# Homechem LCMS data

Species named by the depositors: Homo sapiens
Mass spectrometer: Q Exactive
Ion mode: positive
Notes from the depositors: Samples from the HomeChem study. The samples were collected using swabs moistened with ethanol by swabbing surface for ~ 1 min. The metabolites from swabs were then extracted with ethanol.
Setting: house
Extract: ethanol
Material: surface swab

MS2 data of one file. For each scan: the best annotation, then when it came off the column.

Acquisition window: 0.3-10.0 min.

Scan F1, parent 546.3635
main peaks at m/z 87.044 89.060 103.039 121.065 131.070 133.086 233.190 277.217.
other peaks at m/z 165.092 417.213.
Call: Ion C28H52NO9+, likely [M+NH4]+ of C28H48O9; structure open. Likely class: Benzene and substituted derivatives. Retention time: 6.1 min.
Possible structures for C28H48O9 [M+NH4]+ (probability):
- CC(C)(C)CC(C)(C)c1ccc(OCCOCCOCCOCCOCCOCCOCC(=O)O)cc1 (in silico) (0.22)
- CCCCCCCCc1ccc(OCCOCCOCCOCCOCCOCCOCC(=O)O)cc1 (0.06)
- something else (0.72)
Fragment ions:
- 87.044 = C4H7O2+
- 89.060 = C4H9O2+
- 103.039 = C4H7O3+
- 121.065 = C8H9O+
- 131.070 = C6H11O3+
- 133.086 = C6H13O3+
- 165.092 = C10H13O2+
- 233.190 = C16H25O+
- 277.217 = C18H29O2+
- 417.213 = C20H33O9+

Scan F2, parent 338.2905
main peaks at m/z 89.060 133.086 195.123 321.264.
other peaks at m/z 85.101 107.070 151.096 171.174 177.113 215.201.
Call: Ion C17H40NO5+, likely [M+NH4]+ of C17H36O5; structure open. Likely class: Organooxygen compounds. Retention time: 5.5 min.
Possible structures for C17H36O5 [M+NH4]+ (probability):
- 2-[2-[2-(2-nonoxyethoxy)ethoxy]ethoxy]ethanol, CCCCCCCCCOCCOCCOCCOCCO (0.34)
- 2-[2-[2-[2-(7-methyloctoxy)ethoxy]ethoxy]ethoxy]ethanol, CC(C)CCCCCCOCCOCCOCCOCCO (0.06)
- something else (0.60)
Fragment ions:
- 85.101 = C6H13+
- 107.070 = C4H11O3+
- 195.123 = C8H19O5+
- 321.264 = C17H37O5+ (loss of NH3)

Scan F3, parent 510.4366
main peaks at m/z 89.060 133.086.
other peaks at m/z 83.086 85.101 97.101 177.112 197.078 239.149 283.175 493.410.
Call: Ion C27H60NO7+, likely [M+NH4]+ of C27H56O7; structure open. Likely class: Organooxygen compounds. Retention time: 7.6 min.
Possible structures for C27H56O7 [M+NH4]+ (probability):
- CCCCCCCCCCCCCCCOCCOCCOCCOCCOCCOCCO (0.50)
- something else (0.50)
Fragment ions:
- 85.101 = C6H13+
- 283.175 = C12H27O7+
- 493.410 = C27H57O7+ (loss of NH3)

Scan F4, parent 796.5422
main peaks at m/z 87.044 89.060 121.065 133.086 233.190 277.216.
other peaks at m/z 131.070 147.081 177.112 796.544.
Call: Ion C40H78NO14+, likely [M+NH4]+ of C40H74O14; structure open. Likely class: Benzene and substituted derivatives. Retention time: 6.0 min.
Possible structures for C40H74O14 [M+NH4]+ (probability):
- Triton X-100.13, CC(C)(C)CC(C)(C)c1ccc(OCCOCCOCCOCCOCCOCCOCCOCCOCCOCCOCCOCCOCCO)cc1 (0.48)
- CCCCCCCCc1ccc(OCCOCCOCCOCCOCCOCCOCCOCCOCCOCCOCCOCCOCCO)cc1 (0.15)
- something else (0.37)
Fragment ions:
- 87.044 = C4H7O2+
- 89.060 = C4H9O2+
- 121.065 = C8H9O+
- 131.070 = C6H11O3+
- 133.086 = C6H13O3+
- 147.081 = C10H11O+
- 177.112 = C8H17O4+
- 233.190 = C16H25O+
- 277.216 = C18H29O2+
- 796.544 = precursor

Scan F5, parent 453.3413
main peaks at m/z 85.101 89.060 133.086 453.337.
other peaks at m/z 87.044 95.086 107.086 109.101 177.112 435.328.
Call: Tentative composition C23H49O8+. Retention time: 5.5 min.
Possible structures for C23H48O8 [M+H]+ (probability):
- CCCCCCCCCOCCOCCOCCOCCOCCOCCOCCO (0.37)
- something else (0.63)
Fragment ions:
- 85.101 = C6H13+
- 87.044 = C4H7O2+
- 89.060 = C4H9O2+
- 133.086 = C6H13O3+
- 177.112 = C8H17O4+
- 453.337 = precursor

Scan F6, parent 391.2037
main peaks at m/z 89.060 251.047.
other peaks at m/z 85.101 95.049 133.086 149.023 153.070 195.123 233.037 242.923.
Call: [M+H]+ of C22H31O4P. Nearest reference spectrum Isodecyl diphenyl phosphate, CC(C)CCCCCCCOP(=O)(Oc1ccccc1)Oc1ccccc1; the fit is partial, so an isomer is as likely. Retention time: 7.4 min.
Fragment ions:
- 85.101 = C6H13+
- 95.049 = C6H7O+
- 153.070 = C12H9+
- 233.037 = C12H10O3P+
- 251.047 = C12H12O4P+

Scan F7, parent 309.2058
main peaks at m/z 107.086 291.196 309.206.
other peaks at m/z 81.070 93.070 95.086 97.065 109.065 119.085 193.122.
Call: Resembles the [M+H-2H2O]+ spectrum of FA 18:2;O3 (m/z 293.2111); the precursor differs by +O. (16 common, 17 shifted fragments) Ion formula C18H29O4+. The link is tentative. Retention time: 5.2 min.
Fragment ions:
- 81.070 = C6H9+
- 93.070 = C7H9+
- 95.086 = C7H11+
- 97.065 = C6H9O+
- 107.086 = C8H11+
- 109.065 = C7H9O+
- 119.085 = C9H11+
- 291.196 = C18H27O3+ (loss of H2O)
- 309.206 = precursor

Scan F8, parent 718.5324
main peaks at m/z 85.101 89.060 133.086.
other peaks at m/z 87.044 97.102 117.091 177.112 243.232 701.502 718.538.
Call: Ion C35H76NO13+, likely [M+NH4]+ of C35H72O13; structure open. Likely class: Organooxygen compounds. Retention time: 6.2 min.
Possible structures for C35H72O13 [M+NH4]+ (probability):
- CCCCCCCCCCCOCCOCCOCCOCCOCCOCCOCCOCCOCCOCCOCCOCCO (0.48)
- something else (0.52)
Fragment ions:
- 85.101 = C6H13+
- 87.044 = C4H7O2+
- 89.060 = C4H9O2+
- 97.102 = C7H13+
- 117.091 = C6H13O2+
- 133.086 = C6H13O3+
- 177.112 = C8H17O4+
- 243.232 = C15H31O2+
- 718.538 = precursor

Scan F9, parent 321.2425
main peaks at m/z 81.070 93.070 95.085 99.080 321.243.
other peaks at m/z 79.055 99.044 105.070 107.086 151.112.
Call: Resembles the [M+H]+ spectrum of FA 18:3;O (m/z 295.2268); the precursor differs by +C2H2. 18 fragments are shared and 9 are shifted. Ion C20H33O3+, neutral C20H32O3. The formula is firmer than the structure. Retention time: 6.1 min.
Fragment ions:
- 79.055 = C6H7+
- 81.070 = C6H9+
- 93.070 = C7H9+
- 95.085 = C7H11+
- 99.080 = C6H11O+
- 105.070 = C8H9+
- 107.086 = C8H11+
- 151.112 = C10H15O+
- 321.243 = precursor

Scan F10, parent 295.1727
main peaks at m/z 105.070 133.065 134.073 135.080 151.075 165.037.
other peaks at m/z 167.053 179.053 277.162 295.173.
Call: Tentative composition C17H27O2S+. Retention time: 6.6 min.
Fragment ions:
- 105.070 = C8H9+
- 133.065 = C9H9O+
- 134.073 = C9H10O+•
- 135.080 = C9H11O+
- 151.075 = C9H11O2+
- 165.037 = C9H9OS+
- 167.053 = C9H11OS+
- 179.053 = C10H11OS+
- 277.162 = C17H25OS+ (loss of H2O)
- 295.173 = precursor

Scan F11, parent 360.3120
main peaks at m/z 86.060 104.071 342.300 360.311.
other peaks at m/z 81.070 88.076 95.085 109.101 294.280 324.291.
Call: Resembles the [M+H]+ spectrum of 3-hydroxytetradecanoyl GABA (CCCCCCCCCCCC(O)CC(=O)NCCCC(=O)O, m/z 330.2639); the precursor differs by +C2H6. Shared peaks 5, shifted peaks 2. Likely C20H41NO4, observed as [M+H]+. The link is tentative. Retention time: 5.1 min.
Fragment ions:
- 81.070 = C6H9+
- 86.060 = C4H8NO+
- 95.085 = C7H11+
- 104.071 = C4H10NO2+
- 109.101 = C8H13+
- 324.291 = C20H38NO2+ (loss of 2 H2O)
- 342.300 = C20H40NO3+ (loss of H2O)
- 360.311 = precursor

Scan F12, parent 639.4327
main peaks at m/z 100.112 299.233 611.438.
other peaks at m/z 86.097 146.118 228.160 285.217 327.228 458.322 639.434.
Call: Ion C33H59N4O8+, likely [M+H]+ of C33H58N4O8; structure open. Likely class: Peptidomimetics. Retention time: 6.9 min.
Possible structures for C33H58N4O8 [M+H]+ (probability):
- Sporidesmolide-I, CC(C)CC1N=C(O)C(C(C)C)N=C(O)C(C(C)C)OC(=O)C(CC(C)C)N(C)C(=O)C(C(C)C)N=C(O)C(C(C)C)OC1=O (0.30)
- CC(C)CC1NC(=O)C(C(C)C)NC(=O)CC(C)COC(=O)C(CC(C)C)N(C)C(=O)C(C(C)C)NC(=O)C(C(C)C)OC1=O (0.15)
- something else (0.55)
Fragment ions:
- 86.097 = C5H12N+
- 100.112 = C6H14N+
- 146.118 = C7H16NO2+
- 228.160 = C12H22NO3+
- 285.217 = C15H29N2O3+
- 299.233 = C16H31N2O3+
- 327.228 = C17H31N2O4+
- 458.322 = C23H44N3O6+
- 611.438 = C32H59N4O7+ (loss of CO)
- 639.434 = precursor

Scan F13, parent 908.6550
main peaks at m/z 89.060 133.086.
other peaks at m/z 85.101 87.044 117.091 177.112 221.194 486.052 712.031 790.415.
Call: Ion C44H94NO17+, likely [M+NH4]+ of C44H90O17; structure open. Likely class: Organooxygen compounds. Retention time: 6.4 min.
Possible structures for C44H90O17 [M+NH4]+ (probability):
- CCCCCCCCCCCCOCCOCCOCCOCCOCCOCCOCCOCCOCCOCCOCCOCCOCCOCCOCCOCCO (0.30)
- something else (0.70)
Fragment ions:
- 85.101 = C6H13+
- 87.044 = C4H7O2+
- 89.060 = C4H9O2+
- 117.091 = C6H13O2+
- 133.086 = C6H13O3+
- 177.112 = C8H17O4+

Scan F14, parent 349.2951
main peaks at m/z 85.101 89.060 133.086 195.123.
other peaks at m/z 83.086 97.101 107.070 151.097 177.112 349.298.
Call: Composition C19H41O5+; not identified further. Retention time: 6.3 min.
Fragment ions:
- 85.101 = C6H13+
- 107.070 = C4H11O3+
- 151.097 = C6H15O4+
- 195.123 = C8H19O5+
- 349.298 = precursor

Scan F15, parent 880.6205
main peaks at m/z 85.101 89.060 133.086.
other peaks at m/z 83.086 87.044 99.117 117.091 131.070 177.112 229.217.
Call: Ion C42H90NO17+, likely [M+NH4]+ of C42H86O17; structure open. Likely class: Organooxygen compounds. Retention time: 5.8 min.
Possible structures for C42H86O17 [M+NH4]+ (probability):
- CCCCCCCCCCOCCOCCOCCOCCOCCOCCOCCOCCOCCOCCOCCOCCOCCOCCOCCOCCO (0.30)
- something else (0.70)
Fragment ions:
- 85.101 = C6H13+
- 87.044 = C4H7O2+
- 89.060 = C4H9O2+
- 117.091 = C6H13O2+
- 133.086 = C6H13O3+
- 177.112 = C8H17O4+

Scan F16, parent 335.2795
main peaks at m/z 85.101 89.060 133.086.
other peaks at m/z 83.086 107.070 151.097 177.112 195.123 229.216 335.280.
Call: Composition C18H39O5+; not identified further. Likely class: Organooxygen compounds. Retention time: 5.9 min.
Fragment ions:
- 85.101 = C6H13+
- 107.070 = C4H11O3+
- 151.097 = C6H15O4+
- 195.123 = C8H19O5+
- 335.280 = precursor

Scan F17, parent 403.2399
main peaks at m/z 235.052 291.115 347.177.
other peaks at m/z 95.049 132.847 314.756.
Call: Ion C24H36O3P+, likely [M+H]+ of C24H35O3P; structure open. Likely class: Benzene and substituted derivatives. Retention time: 8.4 min.
Possible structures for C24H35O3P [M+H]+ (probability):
- CC(C)(C)c1ccc(OP(O)Oc2ccc(C(C)(C)C)cc2C(C)(C)C)cc1 (0.12)
- CC(C)(C)c1ccc(OP(O)Oc2ccccc2C(C)(C)C)c(C(C)(C)C)c1 (0.09)
- CCCCOP(Oc1ccc(C(C)(C)C)cc1)Oc1ccc(C(C)(C)C)cc1 (in silico) (0.04)
- something else (0.75)
Fragment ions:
- 235.052 = C12H12O3P+
- 291.115 = C16H20O3P+
- 347.177 = C20H28O3P+ (loss of C4H8)

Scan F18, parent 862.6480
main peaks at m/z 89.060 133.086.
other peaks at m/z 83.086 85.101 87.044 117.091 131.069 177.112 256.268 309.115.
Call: Ion C43H92NO15+, likely [M+NH4]+ of C43H88O15; structure open. Likely class: Organooxygen compounds. Retention time: 7.4 min.
Possible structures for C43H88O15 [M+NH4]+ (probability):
- CCCCCCCCCCCCCCCOCCOCCOCCOCCOCCOCCOCCOCCOCCOCCOCCOCCOCCOCCO (0.30)
- something else (0.70)
Fragment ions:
- 83.086 = C6H11+
- 85.101 = C6H13+
- 87.044 = C4H7O2+
- 89.060 = C4H9O2+
- 117.091 = C6H13O2+
- 133.086 = C6H13O3+
- 177.112 = C8H17O4+

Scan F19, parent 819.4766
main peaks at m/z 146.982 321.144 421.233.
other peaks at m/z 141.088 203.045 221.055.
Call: Composition C36H78NaO14P2+; not identified further. Likely class: Organic phosphoric acids and derivatives. Retention time: 6.1 min.
Fragment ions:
- 221.055 = C6H15NaO5P+
- 321.144 = C12H27NaO6P+
- 421.233 = C18H39NaO7P+

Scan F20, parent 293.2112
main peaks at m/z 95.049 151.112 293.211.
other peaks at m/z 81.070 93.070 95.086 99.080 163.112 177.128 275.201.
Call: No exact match. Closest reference: FA 18:3;O ([M+H-H2O]+ 277.2162), shifted by +15.9949 (+O). (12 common, 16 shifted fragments) Ion formula C18H29O3+. Treat the relationship as a lead only. Retention time: 6.7 min.
Fragment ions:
- 81.070 = C6H9+
- 93.070 = C7H9+
- 95.049 = C6H7O+
- 95.086 = C7H11+
- 99.080 = C6H11O+
- 151.112 = C10H15O+
- 163.112 = C11H15O+
- 177.128 = C12H17O+
- 275.201 = C18H27O2+ (loss of H2O)
- 293.211 = precursor

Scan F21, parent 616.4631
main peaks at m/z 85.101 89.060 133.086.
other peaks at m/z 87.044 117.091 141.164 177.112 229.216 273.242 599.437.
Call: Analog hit: Polidocanol | CCCCCCCCCCCCOCCOCCOCCOCCOCCOCCOCCOCCOCCO | [M+NH4]+ | delta +15.9949 | +O. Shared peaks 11, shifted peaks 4. So [M+NH4]+ of C30H62O11. Probably an extra oxygen (hydroxylated or oxidized form); the site is not known. The link is tentative. Retention time: 5.9 min.
Fragment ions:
- 85.101 = C6H13+
- 87.044 = C4H7O2+
- 89.060 = C4H9O2+
- 117.091 = C6H13O2+
- 133.086 = C6H13O3+
- 177.112 = C8H17O4+
- 229.216 = C14H29O2+
- 273.242 = C16H33O3+
- 599.437 = C30H63O11+ (loss of NH3)

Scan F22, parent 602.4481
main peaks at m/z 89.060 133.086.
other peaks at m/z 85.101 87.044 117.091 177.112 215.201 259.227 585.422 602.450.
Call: Level 3: related to the [M+NH4]+ ion of Polidocanol, CCCCCCCCCCCCOCCOCCOCCOCCOCCOCCOCCOCCOCCO, with +O -CH2 (+1.9793 Da). (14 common, 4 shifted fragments) Ion C29H64NO11+, neutral C29H60O11. The scaffold is a hypothesis. Retention time: 5.5 min.
Fragment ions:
- 85.101 = C6H13+
- 87.044 = C4H7O2+
- 89.060 = C4H9O2+
- 117.091 = C6H13O2+
- 133.086 = C6H13O3+
- 177.112 = C8H17O4+
- 215.201 = C13H27O2+
- 259.227 = C15H31O3+
- 585.422 = C29H61O11+ (loss of NH3)
- 602.450 = precursor

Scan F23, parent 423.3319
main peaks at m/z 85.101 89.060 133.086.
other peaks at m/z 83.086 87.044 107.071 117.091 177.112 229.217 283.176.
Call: Composition C22H47O7+; not identified further. Likely class: Organooxygen compounds. Retention time: 5.9 min.
Fragment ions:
- 85.101 = C6H13+
- 89.060 = C4H9O2+
- 133.086 = C6H13O3+
- 177.112 = C8H17O4+

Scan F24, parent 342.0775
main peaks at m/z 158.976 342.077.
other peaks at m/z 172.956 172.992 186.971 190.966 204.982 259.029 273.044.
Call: [M+H]+, C15H17Cl2N3O2, CCCC1COC(Cn2cncn2)(c2ccc(Cl)cc2Cl)O1, Propiconazole [level 2]. Retention time: 5.5 min.
Fragment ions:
- 158.976 = C7H5Cl2+
- 172.956 = C7H3Cl2O+
- 186.971 = C8H5Cl2O+
- 190.966 = C7H5Cl2O2+
- 204.982 = C8H7Cl2O2+
- 259.029 = C12H13Cl2O2+ (*C1(c2ccc(Cl)cc2Cl)OCC(CCC)O1)
- 273.044 = C13H15Cl2O2+ (*CC1(c2ccc(Cl)cc2Cl)OCC(CCC)O1)
- 342.077 = precursor

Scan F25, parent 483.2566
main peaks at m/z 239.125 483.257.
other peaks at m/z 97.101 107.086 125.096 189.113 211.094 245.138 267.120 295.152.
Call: Ion C23H40NaO9+, likely [M+Na]+ of C23H40O9; structure open. Likely class: Glycerolipids. Retention time: 5.2 min.
Possible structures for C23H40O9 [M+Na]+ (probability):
- CCOC(=O)CCCCCCCC(=O)OCC(CO)OC(=O)CCCCCCCC(=O)O (in silico) (0.07)
- CCOC(=O)CCCCCCCC(=O)OCC(O)COC(=O)CCCCCCCC(=O)O (in silico) (0.03)
- something else (0.90)
Fragment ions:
- 97.101 = C7H13+
- 107.086 = C8H11+
- 125.096 = C8H13O+
- 189.113 = C9H17O4+
- 211.094 = C9H16NaO4+
- 239.125 = C11H20NaO4+
- 245.138 = C12H21O5+
- 267.120 = C12H20NaO5+
- 295.152 = C14H24NaO5+
- 483.257 = precursor

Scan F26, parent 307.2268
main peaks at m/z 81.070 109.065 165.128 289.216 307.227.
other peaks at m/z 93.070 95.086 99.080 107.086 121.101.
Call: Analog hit: FA 18:3;O | [M+H-H2O]+ | delta +30.0106 | +CH2O. 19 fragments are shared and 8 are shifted. That gives C19H31O3+. The link is tentative. Retention time: 5.7 min.
Fragment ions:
- 81.070 = C6H9+
- 93.070 = C7H9+
- 95.086 = C7H11+
- 107.086 = C8H11+
- 109.065 = C7H9O+
- 121.101 = C9H13+
- 165.128 = C11H17O+
- 289.216 = C19H29O2+ (loss of H2O)
- 307.227 = precursor

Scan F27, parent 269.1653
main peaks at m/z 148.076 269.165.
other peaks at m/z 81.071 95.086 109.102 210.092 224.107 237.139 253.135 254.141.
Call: [M+H]+, C17H20N2O, CN(C)c1ccc(C(=O)c2ccc(N(C)C)cc2)cc1, Michler`s ketone [level 2]. Retention time: 5.2 min.
Fragment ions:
- 148.076 = C9H10NO+ (*C(=O)c1ccc(N(C)C)cc1)
- 210.092 = C14H12NO+ (loss of C3H9N)
- 224.107 = C15H14NO+ (loss of C2H7N)
- 254.141 = C16H18N2O+•
- 269.165 = precursor

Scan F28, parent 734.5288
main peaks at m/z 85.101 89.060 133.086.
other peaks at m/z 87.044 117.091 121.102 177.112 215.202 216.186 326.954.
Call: Ion C35H76NO14+, likely [M+NH4]+ of C35H72O14; structure open. Likely class: Organooxygen compounds. Retention time: 5.6 min.
Possible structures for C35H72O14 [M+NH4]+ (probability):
- CCCCCCCCCOCCOCCOCCOCCOCCOCCOCCOCCOCCOCCOCCOCCOCCO (0.48)
- something else (0.52)
Fragment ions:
- 85.101 = C6H13+
- 87.044 = C4H7O2+
- 89.060 = C4H9O2+
- 117.091 = C6H13O2+
- 121.102 = C9H13+
- 133.086 = C6H13O3+
- 177.112 = C8H17O4+

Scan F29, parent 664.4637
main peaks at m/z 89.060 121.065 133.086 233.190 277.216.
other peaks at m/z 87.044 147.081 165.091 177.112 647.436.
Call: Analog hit: Nonoxynol-9 | CCCCCCCCCc1ccc(OCCOCCOCCOCCOCCOCCOCCOCCOCCO)cc1 | [M+NH4]+ | delta +30.0106 | +CH2O. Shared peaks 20, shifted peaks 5. So [M+NH4]+ of C34H62O11. The formula is firmer than the structure. Retention time: 6.0 min.
Fragment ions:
- 87.044 = C4H7O2+
- 89.060 = C4H9O2+
- 121.065 = C8H9O+
- 133.086 = C6H13O3+
- 147.081 = C10H11O+
- 165.091 = C10H13O2+
- 177.112 = C8H17O4+
- 277.216 = C18H29O2+
- 647.436 = C34H63O11+ (loss of NH3)

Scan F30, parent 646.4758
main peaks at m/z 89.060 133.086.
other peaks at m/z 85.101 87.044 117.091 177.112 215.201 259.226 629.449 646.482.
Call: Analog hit: Polidocanol | CCCCCCCCCCCCOCCOCCOCCOCCOCCOCCOCCOCCOCCO | [M+NH4]+ | delta +46.0055 | +CH2O2. 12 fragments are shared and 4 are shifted. Ion C31H68NO12+, neutral C31H64O12. The link is tentative. Retention time: 5.5 min.
Fragment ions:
- 85.101 = C6H13+
- 87.044 = C4H7O2+
- 89.060 = C4H9O2+
- 117.091 = C6H13O2+
- 133.086 = C6H13O3+
- 177.112 = C8H17O4+
- 215.201 = C13H27O2+
- 259.226 = C15H31O3+
- 629.449 = C31H65O12+ (loss of NH3)

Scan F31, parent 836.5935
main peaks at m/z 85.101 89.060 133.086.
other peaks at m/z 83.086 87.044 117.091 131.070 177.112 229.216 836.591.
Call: Ion C40H86NO16+, likely [M+NH4]+ of C40H82O16; structure open. Likely class: Organooxygen compounds. Retention time: 5.8 min.
Possible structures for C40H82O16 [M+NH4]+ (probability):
- CCCCCCCCCCOCCOCCOCCOCCOCCOCCOCCOCCOCCOCCOCCOCCOCCOCCOCCO (0.43)
- something else (0.57)
Fragment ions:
- 85.101 = C6H13+
- 87.044 = C4H7O2+
- 89.060 = C4H9O2+
- 117.091 = C6H13O2+
- 133.086 = C6H13O3+
- 177.112 = C8H17O4+
- 229.216 = C14H29O2+
- 836.591 = precursor

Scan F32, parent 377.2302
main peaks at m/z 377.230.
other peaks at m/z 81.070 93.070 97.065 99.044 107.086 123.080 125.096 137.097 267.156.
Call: Composition C20H34NaO5+; not identified further. Another ion of the same compound would help confirm this. Retention time: 5.7 min.
Fragment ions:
- 81.070 = C6H9+
- 93.070 = C7H9+
- 97.065 = C6H9O+
- 99.044 = C5H7O2+
- 107.086 = C8H11+
- 123.080 = C8H11O+
- 125.096 = C8H13O+
- 137.097 = C9H13O+
- 267.156 = C13H24NaO4+
- 377.230 = precursor
